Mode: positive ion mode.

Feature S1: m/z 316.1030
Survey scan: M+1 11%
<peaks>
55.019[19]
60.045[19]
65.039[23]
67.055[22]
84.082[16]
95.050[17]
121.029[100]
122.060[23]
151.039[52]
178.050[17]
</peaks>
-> The ion is C13H18NO8+. Confidence 0.94. Eluted at 122 s. CE 60.
Annotated peaks: 178.050 C9H8NO3+ (loss of C4H10O5) | 151.039 C8H7O3+ (loss of C5H11NO5) | 122.060 C7H8NO+ (loss of C6H10O7) | 121.029 C7H5O2+ (loss of C6H13NO6) | 95.050 C6H7O+ | 84.082 C5H10N+ | 67.055 C5H7+ | 65.039 C5H5+ | 60.045 C2H6NO+ | 55.019 C3H3O+

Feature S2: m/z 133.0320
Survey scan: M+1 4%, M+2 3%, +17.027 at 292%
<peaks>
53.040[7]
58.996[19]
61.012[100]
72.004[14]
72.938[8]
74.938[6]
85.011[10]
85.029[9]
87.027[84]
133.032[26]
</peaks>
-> Likely formula C5H8O2S ([M+H]+, ion C5H9O2S+). Confidence 0.92. Eluted at 134 s. CE 60.
Annotated peaks: 133.032 precursor | 87.027 C4H7S+ (loss of CH2O2) | 85.029 C4H5O2+ (loss of CH4S) | 85.011 C4H5S+ (loss of CH4O2) | 61.012 C2H5S+ (loss of C3H4O2) | 58.996 C2H3S+ (loss of C3H6O2) | 53.040 C4H5+ (loss of CH4O2S)
Candidates for C5H8O2S [M+H]+, with the chance of each: 3-methylsulfanyloxolan-2-one, CSC1CCOC1=O, p=0.42 | none of these, p=0.58

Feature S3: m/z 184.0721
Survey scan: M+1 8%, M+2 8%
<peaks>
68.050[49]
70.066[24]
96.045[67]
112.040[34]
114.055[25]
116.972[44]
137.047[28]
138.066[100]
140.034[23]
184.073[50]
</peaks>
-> Likely formula C7H9N3O3 ([M+H]+, ion C7H10N3O3+). Confidence 0.92. Eluted at 111 s. CE 60.
Annotated peaks: 184.073 precursor | 140.034 C6H6NO3+ (loss of CH4N2) | 138.066 C6H8N3O+ (loss of CH2O2) | 114.055 C5H8NO2+ (loss of C2H2N2O) | 112.040 C5H6NO2+ (loss of C2H4N2O) | 96.045 C5H6NO+ (loss of C2H4N2O2) | 70.066 C4H8N+ (loss of C3H2N2O3) | 68.050 C4H6N+ (loss of C3H4N2O3)
Candidates for C7H9N3O3 [M+H]+, with the chance of each: Cc1nc(N)[nH]c(=O)c1CC(=O)O, p=0.36 | none of these, p=0.64

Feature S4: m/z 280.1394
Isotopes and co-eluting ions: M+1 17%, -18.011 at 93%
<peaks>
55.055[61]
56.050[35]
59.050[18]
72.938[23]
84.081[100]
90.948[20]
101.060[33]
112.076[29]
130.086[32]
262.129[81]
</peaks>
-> Likely formula C11H21NO7 ([M+H]+, ion C11H22NO7+). Confidence 0.98. Eluted at 126 s. CE 60.
Annotated peaks: 262.129 C11H20NO6+ (loss of H2O) | 130.086 C6H12NO2+ (loss of C5H10O5) | 112.076 C6H10NO+ (loss of C5H12O6) | 101.060 C5H9O2+ (loss of C6H13NO5) | 84.081 C5H10N+ (loss of C6H12O7) | 59.050 C3H7O+ | 56.050 C3H6N+ | 55.055 C4H7+
Candidates for C11H21NO7 [M+H]+, with the chance of each: O=C(O)CCCCNCC(=O)C(O)C(O)C(O)CO, p=0.18 | O=C(O)CCCCNCC1(O)OC(CO)C(O)C1O (in silico), p=0.11 | none of these, p=0.71

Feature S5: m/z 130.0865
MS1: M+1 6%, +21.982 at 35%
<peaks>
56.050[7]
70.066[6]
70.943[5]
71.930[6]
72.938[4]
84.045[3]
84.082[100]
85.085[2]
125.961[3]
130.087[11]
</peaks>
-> Likely formula C6H11NO2 ([M+H]+, ion C6H12NO2+). Confidence 0.96. Eluted at 126 s. CE 60.
Annotated peaks: 130.087 precursor | 84.082 C5H10N+ (loss of CH2O2) | 70.066 C4H8N+ (loss of C2H4O2) | 56.050 C3H6N+ (loss of C3H6O2)
Candidates for C6H11NO2 [M+H]+, with the chance of each: Pipecolic acid, O=C(O)C1CCCCN1, p=0.48 | N-Methyl-L-proline, CN1CCCC1C(=O)O, p=0.04 | none of these, p=0.48

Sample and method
MS platform: Thermo Q Exactive Orbitrap
Run type: pooled QC
This injection: duration: 2 weeks; chromatography: Reversed phase; ACQUITY UPLC HSS T3 (100 x 2.1mm, 1.8um); material: Feces
Dataset: Bashaga Mongolian medicine anti-liver based on ' intestinal flora-tryptophan metabolism-liver axis ' Study on the mechanism of fiber action
